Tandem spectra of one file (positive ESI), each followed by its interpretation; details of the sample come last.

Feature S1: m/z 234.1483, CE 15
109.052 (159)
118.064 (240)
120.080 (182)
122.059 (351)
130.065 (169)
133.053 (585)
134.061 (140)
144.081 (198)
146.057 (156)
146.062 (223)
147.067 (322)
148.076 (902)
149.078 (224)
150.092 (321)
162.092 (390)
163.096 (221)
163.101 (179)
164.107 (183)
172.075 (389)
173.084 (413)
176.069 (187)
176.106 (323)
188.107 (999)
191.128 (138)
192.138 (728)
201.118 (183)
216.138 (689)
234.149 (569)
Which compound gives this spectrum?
Composition C14H20NO2+; not identified further. (p = 0.94). It comes off at 5.1 min.
Peak formulas, by exact mass: 234.149 C14H20NO2+ precursor; 216.138 C14H18NO+; 192.138 C12H18NO+; 188.107 C12H14NO+; 176.106 C11H14NO+; 173.084 C11H11NO+•; 172.075 C11H10NO+; 164.107 C10H14NO+; 162.092 C10H12NO+; 150.092 C9H12NO+; 148.076 C9H10NO+; 147.067 C9H9NO+•; 144.081 C10H10N+; 133.053 C8H7NO+•; 130.065 C9H8N+; 122.059 C7H8NO+; 120.080 C8H10N+; 109.052 C6H7NO+•

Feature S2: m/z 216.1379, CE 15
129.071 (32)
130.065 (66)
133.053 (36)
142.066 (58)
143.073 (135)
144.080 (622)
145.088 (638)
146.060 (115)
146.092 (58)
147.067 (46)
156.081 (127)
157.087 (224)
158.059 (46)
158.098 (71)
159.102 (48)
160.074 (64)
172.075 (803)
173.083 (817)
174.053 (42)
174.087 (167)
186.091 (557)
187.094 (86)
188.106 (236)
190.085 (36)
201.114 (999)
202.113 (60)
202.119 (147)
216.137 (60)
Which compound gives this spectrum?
Composition C14H18NO+; not identified further. (p = 0.98). It comes off at 5.2 min.
Peak formulas, by exact mass: 216.137 C14H18NO+ precursor; 201.114 C13H15NO+•; 188.106 C12H14NO+; 186.091 C12H12NO+; 173.083 C11H11NO+•; 172.075 C11H10NO+; 160.074 C10H10NO+; 158.059 C10H8NO+; 157.087 C11H11N+•; 156.081 C11H10N+; 146.060 C9H8NO+; 145.088 C10H11N+•; 144.080 C10H10N+; 143.073 C10H9N+•; 130.065 C9H8N+

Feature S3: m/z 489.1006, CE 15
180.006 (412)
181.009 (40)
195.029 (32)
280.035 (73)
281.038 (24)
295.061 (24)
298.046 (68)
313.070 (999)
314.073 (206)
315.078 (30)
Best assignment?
Likely formula C23H20O12 ([M+H]+, ion C23H21O12+). (p = 0.98). It comes off at 5.5 min.
Chance of each structure for C23H20O12 [M+H]+: COc1c2c(cc3occ(-c4ccccc4OC4OC(C(=O)O)C(O)C(O)C4O)c(=O)c13)OCO2 (in silico) (10%); something else (90%)
Peak formulas, by exact mass: 313.070 C17H13O6+

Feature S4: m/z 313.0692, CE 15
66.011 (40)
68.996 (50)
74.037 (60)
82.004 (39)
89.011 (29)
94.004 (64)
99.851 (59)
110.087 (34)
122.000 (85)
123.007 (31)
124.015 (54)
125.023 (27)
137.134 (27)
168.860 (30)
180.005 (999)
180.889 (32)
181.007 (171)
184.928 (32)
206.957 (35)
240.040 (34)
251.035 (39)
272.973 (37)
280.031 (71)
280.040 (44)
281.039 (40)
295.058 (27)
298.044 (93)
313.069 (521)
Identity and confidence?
Likely formula C17H12O6 ([M+H]+, ion C17H13O6+). (p = 0.94). It comes off at 5.5 min.
Chance of each structure for C17H12O6 [M+H]+: Betavulgarin, COc1c2c(cc3occ(-c4ccccc4O)c(=O)c13)OCO2 (19%); Irisone A, COc1ccccc1-c1coc2cc3c(c(O)c2c1=O)OCO3 (5%); COc1c2c(cc3oc(-c4ccccc4O)cc(=O)c13)OCO2 (in silico) (4%); something else (72%)
Peak formulas, by exact mass: 313.069 C17H13O6+ precursor; 68.996 C3HO2+

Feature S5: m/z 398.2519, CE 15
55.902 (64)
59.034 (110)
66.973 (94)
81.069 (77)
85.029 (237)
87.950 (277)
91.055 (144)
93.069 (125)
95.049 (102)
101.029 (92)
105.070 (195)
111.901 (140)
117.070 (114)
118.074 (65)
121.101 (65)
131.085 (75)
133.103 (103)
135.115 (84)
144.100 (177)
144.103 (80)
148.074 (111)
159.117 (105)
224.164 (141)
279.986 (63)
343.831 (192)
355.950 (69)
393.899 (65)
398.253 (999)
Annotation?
Level 3: CAR 14:3;O2 | C21H35NO6 | [M+H]+. It comes off at 5.9 min.
Peak formulas, by exact mass: 398.253 C21H36NO6+ precursor; 224.164 C13H22NO2+; 159.117 C12H15+; 148.074 C9H10NO+; 131.085 C10H11+; 121.101 C9H13+; 117.070 C9H9+; 105.070 C8H9+; 95.049 C6H7O+; 93.069 C7H9+; 91.055 C7H7+; 85.029 C4H5O2+; 81.069 C6H9+

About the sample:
Instrument: Waters SYNAPT G2-S
